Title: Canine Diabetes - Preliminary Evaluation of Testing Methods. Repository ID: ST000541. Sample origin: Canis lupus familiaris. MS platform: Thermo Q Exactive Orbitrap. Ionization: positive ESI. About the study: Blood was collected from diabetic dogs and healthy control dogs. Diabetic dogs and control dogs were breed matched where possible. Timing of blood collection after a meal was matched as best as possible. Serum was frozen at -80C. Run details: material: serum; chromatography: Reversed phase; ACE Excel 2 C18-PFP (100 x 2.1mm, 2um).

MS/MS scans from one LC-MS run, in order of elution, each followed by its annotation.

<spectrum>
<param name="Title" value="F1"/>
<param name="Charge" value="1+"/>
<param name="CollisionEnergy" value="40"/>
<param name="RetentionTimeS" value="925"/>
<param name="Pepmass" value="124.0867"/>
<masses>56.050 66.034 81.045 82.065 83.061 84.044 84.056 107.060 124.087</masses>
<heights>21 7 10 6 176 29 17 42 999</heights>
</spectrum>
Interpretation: Ion formula C6H10N3+; adduct and structure open. Class: Diazines. Estimated probability 1.00.
Fragment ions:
- 124.087 C6H10N3+ (precursor)
- 107.060 C6H7N2+ loss of NH3
- 84.056 C3H6N3+ loss of C3H4
- 83.061 C4H7N2+ loss of C2H3N
- 81.045 C4H5N2+ loss of C2H5N
- 66.034 C4H4N+ loss of C2H6N2
- 56.050 C3H6N+ loss of C3H4N2

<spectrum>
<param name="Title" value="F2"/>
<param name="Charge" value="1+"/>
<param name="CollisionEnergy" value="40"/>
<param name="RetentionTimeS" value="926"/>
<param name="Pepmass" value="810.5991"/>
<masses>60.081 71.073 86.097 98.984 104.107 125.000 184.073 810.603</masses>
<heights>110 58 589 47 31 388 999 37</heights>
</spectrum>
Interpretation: Fragments are those of a phosphatidylcholine. Mass fits PC 38:4, C46H84NO8P, as [M+H]+.
Fragment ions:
- 810.603 C46H85NO8P+ (precursor)
- 184.073 C5H15NO4P+
- 125.000 C2H6O4P+
- 98.984 H4O4P+
- 86.097 C5H12N+
- 60.081 C3H10N+

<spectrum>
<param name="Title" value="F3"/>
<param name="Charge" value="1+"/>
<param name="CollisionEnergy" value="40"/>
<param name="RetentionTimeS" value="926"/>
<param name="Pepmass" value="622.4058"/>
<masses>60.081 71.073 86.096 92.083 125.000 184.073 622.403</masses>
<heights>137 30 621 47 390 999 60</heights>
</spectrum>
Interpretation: C31H61NO9P+; most likely C31H61NO9P as [M]+. No structure assigned. Class: Glycerophospholipids. Estimated probability 0.96.
Fragment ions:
- 622.403 C31H61NO9P+ (precursor)
- 184.073 C5H15NO4P+
- 125.000 C2H6O4P+
- 86.096 C5H12N+
- 60.081 C3H10N+

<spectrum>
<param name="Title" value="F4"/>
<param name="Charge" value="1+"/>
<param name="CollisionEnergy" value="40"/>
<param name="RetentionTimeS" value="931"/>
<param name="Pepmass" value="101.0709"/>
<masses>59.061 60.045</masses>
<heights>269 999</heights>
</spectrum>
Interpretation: Ion formula C4H9N2O+; adduct and structure open. Estimated probability 1.00.
Fragment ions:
- 60.045 C2H6NO+ loss of C2H3N
- 59.061 C2H7N2+ loss of C2H2O

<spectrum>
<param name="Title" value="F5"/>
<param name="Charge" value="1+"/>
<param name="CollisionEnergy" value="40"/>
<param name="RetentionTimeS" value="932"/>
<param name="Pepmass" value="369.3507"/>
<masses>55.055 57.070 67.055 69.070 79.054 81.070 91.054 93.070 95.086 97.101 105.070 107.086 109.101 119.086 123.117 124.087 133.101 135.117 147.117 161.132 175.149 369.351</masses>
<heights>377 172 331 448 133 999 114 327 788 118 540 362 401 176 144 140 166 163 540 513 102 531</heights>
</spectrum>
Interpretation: Ion formula C27H45+; adduct and structure open. Class: Steroids and steroid derivatives. Estimated probability 1.00.
Fragment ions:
- 369.351 C27H45+ (precursor)
- 161.132 C12H17+
- 147.117 C11H15+
- 135.117 C10H15+
- 133.101 C10H13+
- 123.117 C9H15+
- 119.086 C9H11+
- 109.101 C8H13+
- 107.086 C8H11+
- 105.070 C8H9+
- 97.101 C7H13+
- 95.086 C7H11+
- 93.070 C7H9+
- 91.054 C7H7+
- 81.070 C6H9+
- 79.054 C6H7+
- 69.070 C5H9+
- 67.055 C5H7+
- 57.070 C4H9+
- 55.055 C4H7+

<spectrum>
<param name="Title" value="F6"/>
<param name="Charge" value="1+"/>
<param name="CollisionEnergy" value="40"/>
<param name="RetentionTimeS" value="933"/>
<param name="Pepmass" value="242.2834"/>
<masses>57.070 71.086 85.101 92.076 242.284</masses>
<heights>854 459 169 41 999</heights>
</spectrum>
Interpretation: Ion formula C16H36N+; adduct and structure open. Class: Organonitrogen compounds. Estimated probability 1.00.
Fragment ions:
- 242.284 C16H36N+ (precursor)
- 85.101 C6H13+
- 71.086 C5H11+
- 57.070 C4H9+

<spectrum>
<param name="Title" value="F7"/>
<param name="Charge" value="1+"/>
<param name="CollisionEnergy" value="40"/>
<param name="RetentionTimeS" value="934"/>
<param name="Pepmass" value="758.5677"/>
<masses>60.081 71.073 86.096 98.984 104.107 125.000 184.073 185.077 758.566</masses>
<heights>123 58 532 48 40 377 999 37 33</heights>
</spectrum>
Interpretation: [M+H]+ of PC 34:2, C42H80NO8P (rule-based lipid annotation).
Fragment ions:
- 758.566 C42H81NO8P+ (precursor)
- 184.073 C5H15NO4P+
- 125.000 C2H6O4P+
- 98.984 H4O4P+
- 86.096 C5H12N+
- 60.081 C3H10N+

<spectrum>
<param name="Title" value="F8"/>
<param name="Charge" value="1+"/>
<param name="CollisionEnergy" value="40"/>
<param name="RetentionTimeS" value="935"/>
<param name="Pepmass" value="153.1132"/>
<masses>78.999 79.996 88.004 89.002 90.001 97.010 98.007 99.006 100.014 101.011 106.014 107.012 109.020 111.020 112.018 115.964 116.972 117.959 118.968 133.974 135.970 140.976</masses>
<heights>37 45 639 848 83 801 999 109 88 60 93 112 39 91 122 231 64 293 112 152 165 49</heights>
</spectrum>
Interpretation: No confident match or formula.

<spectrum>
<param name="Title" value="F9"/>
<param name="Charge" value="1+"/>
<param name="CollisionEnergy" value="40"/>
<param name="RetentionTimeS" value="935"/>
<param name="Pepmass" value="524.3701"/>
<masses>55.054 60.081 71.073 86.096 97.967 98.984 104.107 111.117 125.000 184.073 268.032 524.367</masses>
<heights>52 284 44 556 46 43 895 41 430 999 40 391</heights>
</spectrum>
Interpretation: [M+H]+ of LPC 18:0, C26H54NO7P (rule-based lipid annotation).
Fragment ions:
- 524.367 C26H55NO7P+ (precursor)
- 184.073 C5H15NO4P+
- 125.000 C2H6O4P+
- 111.117 C8H15+
- 104.107 C5H14NO+
- 98.984 H4O4P+
- 86.096 C5H12N+
- 60.081 C3H10N+
- 55.054 C4H7+

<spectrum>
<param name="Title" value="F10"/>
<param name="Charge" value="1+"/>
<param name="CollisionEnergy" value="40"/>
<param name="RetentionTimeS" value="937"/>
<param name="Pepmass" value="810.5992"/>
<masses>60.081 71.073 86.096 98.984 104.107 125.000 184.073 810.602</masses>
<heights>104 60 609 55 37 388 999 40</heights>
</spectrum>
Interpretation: PC 38:4, C46H84NO8P, [M+H]+; phosphatidylcholine by its class-specific fragments.
Fragment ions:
- 810.602 C46H85NO8P+ (precursor)
- 184.073 C5H15NO4P+
- 125.000 C2H6O4P+
- 98.984 H4O4P+
- 86.096 C5H12N+
- 60.081 C3H10N+

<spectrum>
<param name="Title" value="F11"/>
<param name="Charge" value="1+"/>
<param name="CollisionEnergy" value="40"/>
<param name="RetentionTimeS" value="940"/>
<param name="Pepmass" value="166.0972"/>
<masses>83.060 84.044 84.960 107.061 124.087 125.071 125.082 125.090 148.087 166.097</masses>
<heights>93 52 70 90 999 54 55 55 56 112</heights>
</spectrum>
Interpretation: C8H12N3O+; most likely C8H11N3O as [M+H]+. No structure assigned. Estimated probability 0.83.
Fragment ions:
- 166.097 C8H12N3O+ (precursor)
- 148.087 C8H10N3+ loss of H2O
- 125.071 C6H9N2O+ loss of C2H3N
- 124.087 C6H10N3+ loss of C2H2O
- 107.061 C6H7N2+ loss of C2H5NO
- 84.044 C4H6NO+ loss of C4H6N2
- 83.060 C4H7N2+ loss of C4H5NO

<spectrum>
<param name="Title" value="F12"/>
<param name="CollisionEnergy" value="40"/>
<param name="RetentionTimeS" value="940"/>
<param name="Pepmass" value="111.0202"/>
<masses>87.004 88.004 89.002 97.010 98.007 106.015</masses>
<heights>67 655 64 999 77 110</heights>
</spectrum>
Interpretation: No confident match or formula.

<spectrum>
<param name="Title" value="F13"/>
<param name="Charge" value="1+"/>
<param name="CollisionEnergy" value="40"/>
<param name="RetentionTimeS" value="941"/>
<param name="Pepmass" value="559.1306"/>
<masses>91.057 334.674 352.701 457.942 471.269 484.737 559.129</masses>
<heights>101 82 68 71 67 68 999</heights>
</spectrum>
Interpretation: Unknown.

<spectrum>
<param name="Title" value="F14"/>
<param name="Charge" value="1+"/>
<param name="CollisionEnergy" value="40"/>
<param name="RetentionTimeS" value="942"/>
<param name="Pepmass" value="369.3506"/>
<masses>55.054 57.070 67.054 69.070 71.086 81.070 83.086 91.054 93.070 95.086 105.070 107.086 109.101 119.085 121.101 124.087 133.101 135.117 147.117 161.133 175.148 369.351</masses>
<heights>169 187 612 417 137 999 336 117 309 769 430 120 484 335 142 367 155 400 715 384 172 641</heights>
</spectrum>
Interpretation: Ion formula C27H45+; adduct and structure open. Class: Steroids and steroid derivatives. Estimated probability 1.00.
Fragment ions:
- 369.351 C27H45+ (precursor)
- 175.148 C13H19+
- 161.133 C12H17+
- 147.117 C11H15+
- 135.117 C10H15+
- 133.101 C10H13+
- 121.101 C9H13+
- 119.085 C9H11+
- 109.101 C8H13+
- 107.086 C8H11+
- 105.070 C8H9+
- 95.086 C7H11+
- 93.070 C7H9+
- 91.054 C7H7+
- 83.086 C6H11+
- 81.070 C6H9+
- 71.086 C5H11+
- 69.070 C5H9+
- 67.054 C5H7+
- 57.070 C4H9+
- 55.054 C4H7+

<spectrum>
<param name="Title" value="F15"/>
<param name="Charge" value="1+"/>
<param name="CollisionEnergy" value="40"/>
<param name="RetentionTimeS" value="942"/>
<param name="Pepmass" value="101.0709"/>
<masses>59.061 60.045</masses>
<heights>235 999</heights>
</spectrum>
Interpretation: Ion formula C4H9N2O+; adduct and structure open. Estimated probability 1.00.
Fragment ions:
- 60.045 C2H6NO+ loss of C2H3N
- 59.061 C2H7N2+ loss of C2H2O

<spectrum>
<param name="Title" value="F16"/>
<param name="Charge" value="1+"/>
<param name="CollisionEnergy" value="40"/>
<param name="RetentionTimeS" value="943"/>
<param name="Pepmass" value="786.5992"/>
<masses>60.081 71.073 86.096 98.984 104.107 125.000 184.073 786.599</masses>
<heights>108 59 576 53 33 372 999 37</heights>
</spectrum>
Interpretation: phosphatidylcholine; PC 36:2; C44H84NO8P; [M+H]+.
Fragment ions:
- 786.599 C44H85NO8P+ (precursor)
- 184.073 C5H15NO4P+
- 125.000 C2H6O4P+
- 98.984 H4O4P+
- 86.096 C5H12N+
- 60.081 C3H10N+

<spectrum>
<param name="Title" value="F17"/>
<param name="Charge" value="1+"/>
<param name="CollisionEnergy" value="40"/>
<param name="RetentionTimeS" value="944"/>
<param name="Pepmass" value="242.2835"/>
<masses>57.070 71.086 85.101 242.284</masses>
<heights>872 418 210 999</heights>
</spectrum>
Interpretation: Ion formula C16H36N+; adduct and structure open. Class: Organonitrogen compounds. Estimated probability 1.00.
Fragment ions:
- 242.284 C16H36N+ (precursor)
- 85.101 C6H13+
- 71.086 C5H11+
- 57.070 C4H9+

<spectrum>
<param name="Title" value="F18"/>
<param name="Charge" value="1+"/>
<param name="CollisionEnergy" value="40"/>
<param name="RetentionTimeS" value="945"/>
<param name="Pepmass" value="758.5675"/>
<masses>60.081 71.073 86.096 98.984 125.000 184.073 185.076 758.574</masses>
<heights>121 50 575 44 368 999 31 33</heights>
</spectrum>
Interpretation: Level 3: PC 34:2 | C42H80NO8P | [M+H]+.
Fragment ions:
- 758.574 C42H81NO8P+ (precursor)
- 184.073 C5H15NO4P+
- 125.000 C2H6O4P+
- 98.984 H4O4P+
- 86.096 C5H12N+
- 60.081 C3H10N+

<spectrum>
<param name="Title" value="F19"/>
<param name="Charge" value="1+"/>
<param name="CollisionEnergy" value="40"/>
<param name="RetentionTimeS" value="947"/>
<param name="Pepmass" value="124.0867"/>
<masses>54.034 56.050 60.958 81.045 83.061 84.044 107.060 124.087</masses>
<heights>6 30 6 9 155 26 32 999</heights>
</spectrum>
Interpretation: Ion formula C6H10N3+; adduct and structure open. Estimated probability 1.00.
Fragment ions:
- 124.087 C6H10N3+ (precursor)
- 107.060 C6H7N2+ loss of NH3
- 83.061 C4H7N2+ loss of C2H3N
- 81.045 C4H5N2+ loss of C2H5N
- 56.050 C3H6N+ loss of C3H4N2

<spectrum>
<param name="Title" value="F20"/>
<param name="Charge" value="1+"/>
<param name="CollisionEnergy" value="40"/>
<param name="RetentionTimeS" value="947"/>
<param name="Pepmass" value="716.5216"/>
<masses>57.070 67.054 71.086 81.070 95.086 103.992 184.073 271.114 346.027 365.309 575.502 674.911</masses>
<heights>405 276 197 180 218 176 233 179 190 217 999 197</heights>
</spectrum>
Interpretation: Ion formula C39H75NO8P+; adduct and structure open. Class: Glycerophospholipids. Estimated probability 0.98.
Fragment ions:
- 575.502 C37H67O4+
- 365.309 C26H39N+•
- 184.073 C5H15NO4P+
- 95.086 C7H11+
- 81.070 C6H9+
- 71.086 C5H11+
- 67.054 C5H7+
- 57.070 C4H9+

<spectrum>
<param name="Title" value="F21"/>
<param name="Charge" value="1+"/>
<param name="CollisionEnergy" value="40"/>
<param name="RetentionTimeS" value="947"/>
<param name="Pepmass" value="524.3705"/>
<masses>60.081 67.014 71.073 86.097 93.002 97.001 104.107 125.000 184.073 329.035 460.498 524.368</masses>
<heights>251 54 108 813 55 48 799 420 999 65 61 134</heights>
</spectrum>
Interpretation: Fragments are those of a lysophosphatidylcholine. Mass fits LPC 18:0, C26H54NO7P, as [M+H]+.
Fragment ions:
- 524.368 C26H55NO7P+ (precursor)
- 184.073 C5H15NO4P+
- 125.000 C2H6O4P+
- 104.107 C5H14NO+
- 86.097 C5H12N+
- 60.081 C3H10N+

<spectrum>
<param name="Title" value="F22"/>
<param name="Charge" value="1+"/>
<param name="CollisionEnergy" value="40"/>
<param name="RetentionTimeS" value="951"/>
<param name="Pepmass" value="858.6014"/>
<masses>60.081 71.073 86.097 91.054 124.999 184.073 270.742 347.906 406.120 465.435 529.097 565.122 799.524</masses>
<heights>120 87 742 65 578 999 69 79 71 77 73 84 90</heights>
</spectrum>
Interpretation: C50H85NO8P+; most likely C50H84NO8P as [M+H]+. No structure assigned. Class: Glycerophospholipids. Estimated probability 0.95.
Fragment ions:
- 406.120 C23H21NO4P+
- 184.073 C5H15NO4P+
- 124.999 C2H6O4P+
- 91.054 C7H7+
- 86.097 C5H12N+
- 60.081 C3H10N+

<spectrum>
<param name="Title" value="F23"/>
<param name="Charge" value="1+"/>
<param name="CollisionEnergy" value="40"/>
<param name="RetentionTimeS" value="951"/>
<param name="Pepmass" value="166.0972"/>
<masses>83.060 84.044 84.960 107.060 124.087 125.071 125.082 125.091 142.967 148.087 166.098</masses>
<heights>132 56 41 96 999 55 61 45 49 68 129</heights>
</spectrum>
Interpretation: C8H12N3O+; most likely C8H11N3O as [M+H]+. No structure assigned. Estimated probability 0.90.
Fragment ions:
- 166.098 C8H12N3O+ (precursor)
- 148.087 C8H10N3+ loss of H2O
- 125.071 C6H9N2O+ loss of C2H3N
- 124.087 C6H10N3+ loss of C2H2O
- 107.060 C6H7N2+ loss of C2H5NO
- 84.044 C4H6NO+ loss of C4H6N2
- 83.060 C4H7N2+ loss of C4H5NO

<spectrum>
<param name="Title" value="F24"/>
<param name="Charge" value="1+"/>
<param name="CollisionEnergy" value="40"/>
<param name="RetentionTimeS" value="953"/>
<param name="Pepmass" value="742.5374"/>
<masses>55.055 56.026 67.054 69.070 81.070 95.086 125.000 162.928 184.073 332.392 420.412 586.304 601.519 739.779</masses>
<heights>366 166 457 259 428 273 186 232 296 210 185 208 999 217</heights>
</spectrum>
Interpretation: Ion formula C41H77NO8P+; adduct and structure open. Class: Glycerophospholipids. Estimated probability 1.00.
Fragment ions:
- 601.519 C39H69O4+
- 184.073 C5H15NO4P+
- 125.000 C2H6O4P+
- 95.086 C7H11+
- 81.070 C6H9+
- 69.070 C5H9+
- 67.054 C5H7+
- 55.055 C4H7+

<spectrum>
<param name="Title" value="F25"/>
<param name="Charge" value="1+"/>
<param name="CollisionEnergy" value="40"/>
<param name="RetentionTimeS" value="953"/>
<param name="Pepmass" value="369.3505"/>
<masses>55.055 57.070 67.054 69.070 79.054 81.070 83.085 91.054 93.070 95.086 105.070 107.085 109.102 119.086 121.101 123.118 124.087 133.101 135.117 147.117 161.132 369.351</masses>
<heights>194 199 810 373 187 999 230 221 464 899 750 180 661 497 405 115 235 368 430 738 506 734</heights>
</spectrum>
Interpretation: Ion formula C27H45+; adduct and structure open. Class: Steroids and steroid derivatives. Estimated probability 1.00.
Fragment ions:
- 369.351 C27H45+ (precursor)
- 161.132 C12H17+
- 147.117 C11H15+
- 135.117 C10H15+
- 133.101 C10H13+
- 123.118 C9H15+
- 121.101 C9H13+
- 119.086 C9H11+
- 109.102 C8H13+
- 107.085 C8H11+
- 105.070 C8H9+
- 95.086 C7H11+
- 93.070 C7H9+
- 91.054 C7H7+
- 83.085 C6H11+
- 81.070 C6H9+
- 79.054 C6H7+
- 69.070 C5H9+
- 67.054 C5H7+
- 57.070 C4H9+
- 55.055 C4H7+
